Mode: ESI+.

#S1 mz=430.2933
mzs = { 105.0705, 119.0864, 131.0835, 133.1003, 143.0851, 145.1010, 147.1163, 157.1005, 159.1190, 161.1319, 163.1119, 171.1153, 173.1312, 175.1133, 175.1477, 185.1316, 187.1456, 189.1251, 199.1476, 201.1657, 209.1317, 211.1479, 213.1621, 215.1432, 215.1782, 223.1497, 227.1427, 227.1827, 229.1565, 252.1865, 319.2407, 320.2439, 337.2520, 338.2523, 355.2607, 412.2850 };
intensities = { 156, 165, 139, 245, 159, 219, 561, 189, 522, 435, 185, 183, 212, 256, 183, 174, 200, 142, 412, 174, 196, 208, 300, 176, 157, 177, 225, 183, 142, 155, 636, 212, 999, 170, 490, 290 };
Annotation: The ion is C26H40NO4+. Class: Steroids and steroid derivatives. (p = 1.00). Eluted at 4.4 min.
Peak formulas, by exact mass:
105.0705 = C8H9+
119.0864 = C9H11+
133.1003 = C10H13+
143.0851 = C11H11+
145.1010 = C11H13+
147.1163 = C11H15+
157.1005 = C12H13+
161.1319 = C12H17+
163.1119 = C11H15O+
171.1153 = C13H15+
173.1312 = C13H17+
175.1477 = C13H19+
185.1316 = C14H17+
199.1476 = C15H19+
209.1317 = C16H17+
211.1479 = C16H19+
213.1621 = C16H21+
215.1432 = C15H19O+
215.1782 = C16H23+
223.1497 = C17H19+
227.1427 = C16H19O+
229.1565 = C16H21O+
319.2407 = C24H31+
337.2520 = C24H33O+ loss of C2H7NO3
355.2607 = C24H35O2+ loss of C2H5NO2
412.2850 = C26H38NO3+ loss of H2O

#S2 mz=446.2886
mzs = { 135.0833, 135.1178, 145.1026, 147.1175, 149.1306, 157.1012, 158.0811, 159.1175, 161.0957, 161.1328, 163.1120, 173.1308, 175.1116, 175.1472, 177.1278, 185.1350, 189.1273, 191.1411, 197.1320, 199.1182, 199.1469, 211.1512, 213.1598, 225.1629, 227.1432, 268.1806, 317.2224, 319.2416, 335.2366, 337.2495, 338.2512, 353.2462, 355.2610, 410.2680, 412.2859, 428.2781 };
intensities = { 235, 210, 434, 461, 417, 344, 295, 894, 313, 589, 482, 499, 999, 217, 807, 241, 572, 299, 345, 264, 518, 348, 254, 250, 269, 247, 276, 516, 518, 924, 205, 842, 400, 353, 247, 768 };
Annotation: Level 3: related to the [M+H-H2O]+ ion of glycohyocholic acid, CC(CCC(=O)NCC(=O)O)C1CCC2C3C(O)C(O)C4CC(O)CCC4(C)C3CCC12C, with -H2 (-2.0157 Da). That gives C26H40NO5+. Treat the relationship as a lead only. Eluted at 4.4 min.
Peak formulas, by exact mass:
135.1178 = C10H15+
147.1175 = C11H15+
157.1012 = C12H13+
158.0811 = C7H12NO3+
159.1175 = C12H15+
161.0957 = C11H13O+
161.1328 = C12H17+
163.1120 = C11H15O+
173.1308 = C13H17+
175.1116 = C12H15O+
175.1472 = C13H19+
177.1278 = C12H17O+
189.1273 = C13H17O+
191.1411 = C13H19O+
197.1320 = C15H17+
199.1469 = C15H19+
225.1629 = C17H21+
227.1432 = C16H19O+
319.2416 = C24H31+
335.2366 = C24H31O+
337.2495 = C24H33O+
353.2462 = C24H33O2+ loss of C2H7NO3
355.2610 = C24H35O2+ loss of C2H5NO3
410.2680 = C26H36NO3+ loss of 2 H2O
428.2781 = C26H38NO4+ loss of H2O

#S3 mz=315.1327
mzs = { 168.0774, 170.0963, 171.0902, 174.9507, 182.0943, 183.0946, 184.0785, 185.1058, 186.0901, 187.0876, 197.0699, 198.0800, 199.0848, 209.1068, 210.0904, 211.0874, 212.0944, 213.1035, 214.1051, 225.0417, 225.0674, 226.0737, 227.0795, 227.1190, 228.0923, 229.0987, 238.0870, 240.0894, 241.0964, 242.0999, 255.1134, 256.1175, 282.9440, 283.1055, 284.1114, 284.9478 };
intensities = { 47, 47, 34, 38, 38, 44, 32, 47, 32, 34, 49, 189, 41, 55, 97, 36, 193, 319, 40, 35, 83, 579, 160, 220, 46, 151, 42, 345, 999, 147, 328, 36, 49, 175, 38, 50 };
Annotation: Likely formula C17H18N2O4 ([M+H]+, ion C17H19N2O4+). (p = 0.92). Eluted at 4.2 min.
Peak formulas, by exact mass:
170.0963 = C12H12N+
185.1058 = C12H13N2+
197.0699 = C12H9N2O+
209.1068 = C14H13N2+
210.0904 = C14H12NO+
213.1035 = C13H13N2O+
225.0674 = C13H9N2O2+ loss of C4H10O2
227.1190 = C14H15N2O+ loss of C3H4O3
229.0987 = C13H13N2O2+ loss of C4H6O2
238.0870 = C15H12NO2+ loss of C2H7NO2
241.0964 = C14H13N2O2+ loss of C3H6O2
255.1134 = C15H15N2O2+ loss of C2H4O2
283.1055 = C16H15N2O3+ loss of CH4O

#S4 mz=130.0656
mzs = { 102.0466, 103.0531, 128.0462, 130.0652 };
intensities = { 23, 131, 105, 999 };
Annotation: The ion is C9H8N+. (p = 1.00). Eluted at 0.6 min.
Peak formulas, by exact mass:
103.0531 = C8H7+ loss of HCN
130.0652 = C9H8N+ precursor

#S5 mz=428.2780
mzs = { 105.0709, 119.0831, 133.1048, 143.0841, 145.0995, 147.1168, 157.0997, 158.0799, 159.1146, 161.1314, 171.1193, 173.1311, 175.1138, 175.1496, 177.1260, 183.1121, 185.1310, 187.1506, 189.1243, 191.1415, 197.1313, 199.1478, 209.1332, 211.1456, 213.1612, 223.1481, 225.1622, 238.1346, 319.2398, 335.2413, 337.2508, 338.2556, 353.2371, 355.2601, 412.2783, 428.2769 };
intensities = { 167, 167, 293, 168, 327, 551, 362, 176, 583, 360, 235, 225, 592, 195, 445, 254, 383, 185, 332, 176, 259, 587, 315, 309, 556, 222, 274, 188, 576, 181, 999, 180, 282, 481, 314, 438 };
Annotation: The ion is C26H38NO4+. Class: Steroids and steroid derivatives. (p = 0.94) Possibly an in-source product of S2. Eluted at 4.4 min.
Peak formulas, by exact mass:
105.0709 = C8H9+
143.0841 = C11H11+
145.0995 = C11H13+
147.1168 = C11H15+
157.0997 = C12H13+
158.0799 = C7H12NO3+
161.1314 = C12H17+
173.1311 = C13H17+
177.1260 = C12H17O+
185.1310 = C14H17+
191.1415 = C13H19O+
197.1313 = C15H17+
199.1478 = C15H19+
209.1332 = C16H17+
223.1481 = C17H19+
225.1622 = C17H21+
319.2398 = C24H31+
337.2508 = C24H33O+ loss of C2H5NO3
355.2601 = C24H35O2+ loss of C2H3NO2
428.2769 = C26H38NO4+ precursor

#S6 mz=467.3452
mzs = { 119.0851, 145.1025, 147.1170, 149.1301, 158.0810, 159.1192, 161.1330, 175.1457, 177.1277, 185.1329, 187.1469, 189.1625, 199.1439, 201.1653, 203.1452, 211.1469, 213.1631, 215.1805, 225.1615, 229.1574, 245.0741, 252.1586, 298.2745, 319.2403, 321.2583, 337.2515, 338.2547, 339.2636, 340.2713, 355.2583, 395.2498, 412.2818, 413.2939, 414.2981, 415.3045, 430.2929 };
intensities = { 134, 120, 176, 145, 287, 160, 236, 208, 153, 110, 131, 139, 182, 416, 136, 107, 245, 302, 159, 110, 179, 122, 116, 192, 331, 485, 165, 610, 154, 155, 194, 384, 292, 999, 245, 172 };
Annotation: [M+NH4]+ of C26H43NO5: Glycoursodeoxycholic acid, CC(CCC(=O)NCC(=O)O)C1CCC2C3C(O)CC4CC(O)CCC4(C)C3CCC12C, or an isomer much like it. Class: Steroids and steroid derivatives. (p = 0.90). Eluted at 5.1 min.
Candidates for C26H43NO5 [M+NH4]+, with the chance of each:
glycodeoxycholic acid, CC(CCC(=O)NCC(=O)O)C1CCC2C3CCC4CC(O)CCC4(C)C3CC(O)C12C 0.19
Glycoursodeoxycholic acid, CC(CCC(=O)NCC(=O)O)C1CCC2C3C(O)CC4CC(O)CCC4(C)C3CCC12C 0.07
Glycohyodeoxycholic acid, CC(CCC(=O)NCC(=O)O)C1CCC2C3CC(O)C4CC(O)CCC4(C)C3CCC12C 0.04
none of these 0.70
Peak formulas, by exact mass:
119.0851 = C9H11+
147.1170 = C11H15+
158.0810 = C7H12NO3+
161.1330 = C12H17+
177.1277 = C12H17O+
185.1329 = C14H17+
187.1469 = C14H19+
189.1625 = C14H21+
199.1439 = C10H19N2O2+
201.1653 = C15H21+
211.1469 = C16H19+
213.1631 = C16H21+
215.1805 = C16H23+
229.1574 = C16H21O+
252.1586 = C14H22NO3+
298.2745 = C18H36NO2+
321.2583 = C24H33+
337.2515 = C24H33O+
339.2636 = C19H35N2O3+
355.2583 = C19H35N2O4+
395.2498 = C21H35N2O5+ loss of C5H12
414.2981 = C26H40NO3+ loss of 2 H2O + NH3

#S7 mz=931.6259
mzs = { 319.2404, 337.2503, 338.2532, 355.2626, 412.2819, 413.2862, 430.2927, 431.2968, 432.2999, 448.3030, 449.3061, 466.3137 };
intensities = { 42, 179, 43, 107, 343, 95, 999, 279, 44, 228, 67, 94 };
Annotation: The ion is C52H87N2O12+. Class: Steroids and steroid derivatives. (p = 1.00). Eluted at 4.4 min.
Candidates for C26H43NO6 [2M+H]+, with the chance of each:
glycocholic acid, CC(CCC(=O)NCC(=O)O)C1CCC2C3C(O)CC4CC(O)CCC4(C)C3CC(O)C12C 0.30
none of these 0.70
Peak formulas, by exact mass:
355.2626 = C24H35O2+
412.2819 = C26H38NO3+
430.2927 = C26H40NO4+

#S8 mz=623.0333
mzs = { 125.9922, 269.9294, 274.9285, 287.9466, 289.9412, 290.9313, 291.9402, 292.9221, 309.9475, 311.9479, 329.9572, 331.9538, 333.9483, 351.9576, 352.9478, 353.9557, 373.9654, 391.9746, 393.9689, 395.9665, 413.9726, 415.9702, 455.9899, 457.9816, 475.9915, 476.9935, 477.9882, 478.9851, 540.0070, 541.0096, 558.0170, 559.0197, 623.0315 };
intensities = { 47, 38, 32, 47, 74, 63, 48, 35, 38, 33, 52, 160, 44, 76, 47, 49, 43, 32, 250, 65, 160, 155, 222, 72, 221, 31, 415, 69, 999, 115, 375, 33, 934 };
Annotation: Unassigned. Eluted at 4.8 min.

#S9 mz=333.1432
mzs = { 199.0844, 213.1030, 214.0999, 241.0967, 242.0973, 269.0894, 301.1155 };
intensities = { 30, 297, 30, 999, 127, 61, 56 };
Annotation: Likely formula C17H20N2O5 ([M+H]+, ion C17H21N2O5+). (p = 0.95). Eluted at 4.8 min.
Candidates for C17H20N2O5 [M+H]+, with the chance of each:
COC(=O)C=C(Nc1cccc(N2CCCC2=O)c1C)C(=O)OC 0.06
COC(=O)C=C(Nc1ccc(C)c(N2CCCC2=O)c1)C(=O)OC 0.05
COC(=O)C1=C(C(C)=O)N2N=CC3=C(CCCC3)C2C1C(=O)OC 0.04
COC(=O)C=C(Nc1cc(N2CCCC2=O)ccc1C)C(=O)OC 0.04
none of these 0.81
Peak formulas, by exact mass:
213.1030 = C13H13N2O+
241.0967 = C14H13N2O2+ loss of C3H8O3
269.0894 = C15H13N2O3+ loss of C2H8O2
301.1155 = C16H17N2O4+ loss of CH4O

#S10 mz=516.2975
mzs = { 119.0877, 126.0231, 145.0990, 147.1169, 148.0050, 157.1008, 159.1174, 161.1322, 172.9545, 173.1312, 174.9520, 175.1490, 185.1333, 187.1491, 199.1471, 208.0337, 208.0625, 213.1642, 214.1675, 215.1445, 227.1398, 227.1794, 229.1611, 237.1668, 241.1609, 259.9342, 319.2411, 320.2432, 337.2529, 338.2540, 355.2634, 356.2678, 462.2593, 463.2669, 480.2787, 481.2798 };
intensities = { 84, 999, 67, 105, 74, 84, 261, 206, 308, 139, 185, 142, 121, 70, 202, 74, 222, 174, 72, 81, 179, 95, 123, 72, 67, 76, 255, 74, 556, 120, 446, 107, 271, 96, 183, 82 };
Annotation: Likely formula C26H45NO7S ([M+H]+, ion C26H46NO7S+). Class: Steroids and steroid derivatives. (p = 0.95). Eluted at 4.2 min.
Candidates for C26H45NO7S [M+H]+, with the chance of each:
taurohyocholic acid, CC(CCC(=O)NCCS(=O)(=O)O)C1CCC2C3C(O)C(O)C4CC(O)CCC4(C)C3CCC12C 0.30
CC(CCC(=O)NCCS(=O)(=O)O)C1CCC2C3(O)CCC4CC(O)CCC4(C)C3CC(O)C12C 0.05
CC(CCC(=O)NCCS(=O)(=O)O)C1CCC2C3CC(O)C4CC(O)CCC4(C)C3CC(O)C12C 0.03
none of these 0.62
Peak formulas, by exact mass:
119.0877 = C6H15S+
126.0231 = C2H8NO3S+
147.1169 = C11H15+
148.0050 = C4H6NO3S+
157.1008 = C12H13+
159.1174 = C12H15+
161.1322 = C12H17+
173.1312 = C13H17+
175.1490 = C13H19+
185.1333 = C14H17+
187.1491 = C14H19+
199.1471 = C15H19+
208.0625 = C7H14NO4S+
213.1642 = C16H21+
227.1794 = C17H23+
229.1611 = C13H25OS+
237.1668 = C15H25S+
241.1609 = C14H25OS+
319.2411 = C24H31+
480.2787 = C26H42NO5S+ loss of 2 H2O

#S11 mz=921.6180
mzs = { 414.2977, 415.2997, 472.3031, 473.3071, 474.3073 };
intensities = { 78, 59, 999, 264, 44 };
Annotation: The ion is C52H86N2NaO10+. Class: Steroids and steroid derivatives. (p = 0.99). Eluted at 5.1 min.

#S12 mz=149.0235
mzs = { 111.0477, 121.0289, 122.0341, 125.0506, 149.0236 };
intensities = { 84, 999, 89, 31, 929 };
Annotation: The ion is C8H5O3+. (p = 1.00). Eluted at 4.9 min.
Peak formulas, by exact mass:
121.0289 = C7H5O2+ loss of CO
149.0236 = C8H5O3+ precursor

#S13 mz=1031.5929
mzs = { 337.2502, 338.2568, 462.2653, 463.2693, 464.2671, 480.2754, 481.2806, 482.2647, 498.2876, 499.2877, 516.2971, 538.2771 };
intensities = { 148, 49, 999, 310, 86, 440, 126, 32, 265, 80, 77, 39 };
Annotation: The ion is C52H91N2O14S2+. Class: Steroids and steroid derivatives. (p = 1.00). Eluted at 4.3 min.
Candidates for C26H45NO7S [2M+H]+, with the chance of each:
Taurocholic acid, CC(CCC(=O)NCCS(=O)(=O)O)C1CCC2C3C(O)CC4CC(O)CCC4(C)C3CC(O)C12C 0.30
CC1CC(O)CC2CC(O)C3C(CC(O)C4(C)C(C(C)CCC(=O)NCCS(=O)(=O)O)CCC34)C12 0.03
none of these 0.67

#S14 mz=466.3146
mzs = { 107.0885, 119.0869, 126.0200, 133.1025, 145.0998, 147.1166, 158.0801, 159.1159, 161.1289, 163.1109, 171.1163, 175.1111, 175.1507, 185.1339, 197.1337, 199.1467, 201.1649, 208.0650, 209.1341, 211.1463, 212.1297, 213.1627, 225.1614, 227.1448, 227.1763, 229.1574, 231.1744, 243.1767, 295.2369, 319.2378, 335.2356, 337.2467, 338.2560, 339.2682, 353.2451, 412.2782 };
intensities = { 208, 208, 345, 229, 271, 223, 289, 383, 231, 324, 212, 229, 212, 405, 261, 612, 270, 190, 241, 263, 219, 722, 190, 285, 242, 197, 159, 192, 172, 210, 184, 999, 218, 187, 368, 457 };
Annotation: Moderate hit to glycocholic acid, CC(CCC(=O)NCC(=O)O)C1CCC2C3C(O)CC4CC(O)CCC4(C)C3CC(O)C12C; C26H43NO6 as [M+H]+. The formula is firmer than the structure. Ambiguous: glycohyocholic acid (CC(CCC(=O)NCC(=O)O)C1CCC2C3C(O)C(O)C4CC(O)CCC4(C)C3CCC12C) fits too. Compound class: Steroids and steroid derivatives. Eluted at 4.3 min.
Peak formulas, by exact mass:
133.1025 = C10H13+
145.0998 = C11H13+
147.1166 = C11H15+
158.0801 = C7H12NO3+
159.1159 = C12H15+
171.1163 = C13H15+
185.1339 = C14H17+
197.1337 = C15H17+
199.1467 = C15H19+
201.1649 = C15H21+
209.1341 = C16H17+
211.1463 = C16H19+
213.1627 = C16H21+
225.1614 = C17H21+
227.1448 = C16H19O+
229.1574 = C16H21O+
338.2560 = C16H36NO6+

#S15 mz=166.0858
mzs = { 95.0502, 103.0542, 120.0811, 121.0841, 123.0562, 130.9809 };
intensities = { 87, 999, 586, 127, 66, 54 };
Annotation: Phenylalanine, NC(Cc1ccccc1)C(=O)O; C9H11NO2, [M+H]+. No standard was run. Class: Carboxylic acids and derivatives. (p = 0.91). Eluted at 0.4 min.
Candidates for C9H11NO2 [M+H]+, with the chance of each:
Phenylalanine, NC(Cc1ccccc1)C(=O)O 0.91
none of these 0.09
Peak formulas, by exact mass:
95.0502 = C6H7O+ loss of C3H5NO
103.0542 = C8H7+ loss of CH5NO2
120.0811 = C8H10N+ phenylalanine immonium

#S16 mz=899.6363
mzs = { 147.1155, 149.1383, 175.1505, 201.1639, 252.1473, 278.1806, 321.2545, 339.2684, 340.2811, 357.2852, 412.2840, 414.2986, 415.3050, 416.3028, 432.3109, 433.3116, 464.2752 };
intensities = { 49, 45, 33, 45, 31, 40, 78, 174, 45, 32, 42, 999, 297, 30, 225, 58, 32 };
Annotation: The ion is C52H87N2O10+. Class: Steroids and steroid derivatives. (p = 1.00). Eluted at 4.6 min.
Candidates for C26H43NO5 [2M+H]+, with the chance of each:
Glycoursodeoxycholic acid, CC(CCC(=O)NCC(=O)O)C1CCC2C3C(O)CC4CC(O)CCC4(C)C3CCC12C 0.30
Glycohyodeoxycholic acid, CC(CCC(=O)NCC(=O)O)C1CCC2C3CC(O)C4CC(O)CCC4(C)C3CCC12C 0.07
none of these 0.63
Peak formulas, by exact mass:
147.1155 = C11H15+
201.1639 = C15H21+
339.2684 = C24H35O+
340.2811 = C20H38NO3+
412.2840 = C26H38NO3+
414.2986 = C26H40NO3+
432.3109 = C26H42NO4+

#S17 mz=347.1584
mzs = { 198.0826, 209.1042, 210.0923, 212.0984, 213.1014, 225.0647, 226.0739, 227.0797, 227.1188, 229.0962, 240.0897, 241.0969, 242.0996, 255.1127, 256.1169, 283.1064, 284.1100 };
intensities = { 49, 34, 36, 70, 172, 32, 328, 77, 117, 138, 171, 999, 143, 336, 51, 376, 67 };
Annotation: Likely formula C18H22N2O5 ([M+H]+, ion C18H23N2O5+). (p = 0.95). Eluted at 4.2 min.
Peak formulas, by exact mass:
213.1014 = C13H13N2O+
227.1188 = C14H15N2O+
229.0962 = C13H13N2O2+
241.0969 = C14H13N2O2+
255.1127 = C15H15N2O2+ loss of C3H8O3
283.1064 = C16H15N2O3+ loss of C2H8O2

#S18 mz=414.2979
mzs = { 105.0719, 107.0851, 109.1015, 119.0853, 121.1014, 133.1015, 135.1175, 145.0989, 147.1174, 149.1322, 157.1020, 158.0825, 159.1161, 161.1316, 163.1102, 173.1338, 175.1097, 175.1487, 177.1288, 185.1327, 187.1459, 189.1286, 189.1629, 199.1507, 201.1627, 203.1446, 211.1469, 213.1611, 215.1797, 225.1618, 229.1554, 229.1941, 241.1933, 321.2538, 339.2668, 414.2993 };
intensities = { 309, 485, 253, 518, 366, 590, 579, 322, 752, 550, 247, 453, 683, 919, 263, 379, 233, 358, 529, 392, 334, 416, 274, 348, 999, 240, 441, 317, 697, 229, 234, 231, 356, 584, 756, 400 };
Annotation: The ion is C26H40NO3+. Class: Steroids and steroid derivatives. (p = 1.00) Co-elutes with S16, which gives this ion as a fragment: possibly formed in the source. Eluted at 4.6 min.
Peak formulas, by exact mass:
107.0851 = C8H11+
109.1015 = C8H13+
119.0853 = C9H11+
121.1014 = C9H13+
133.1015 = C10H13+
135.1175 = C10H15+
147.1174 = C11H15+
149.1322 = C11H17+
157.1020 = C12H13+
159.1161 = C12H15+
161.1316 = C12H17+
163.1102 = C11H15O+
173.1338 = C13H17+
175.1487 = C13H19+
185.1327 = C14H17+
189.1286 = C13H17O+
189.1629 = C14H21+
201.1627 = C15H21+
203.1446 = C14H19O+
211.1469 = C16H19+
215.1797 = C16H23+
225.1618 = C17H21+
229.1941 = C17H25+
241.1933 = C18H25+
339.2668 = C24H35O+ loss of C2H5NO2
414.2993 = C26H40NO3+ precursor

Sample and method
Source given for the study: animalia
Mass spectrometer: maXis
Preparation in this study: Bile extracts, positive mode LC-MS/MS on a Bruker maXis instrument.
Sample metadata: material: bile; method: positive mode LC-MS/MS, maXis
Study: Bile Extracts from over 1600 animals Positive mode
Keywords: Bile Acids, Animals, Bile Salts
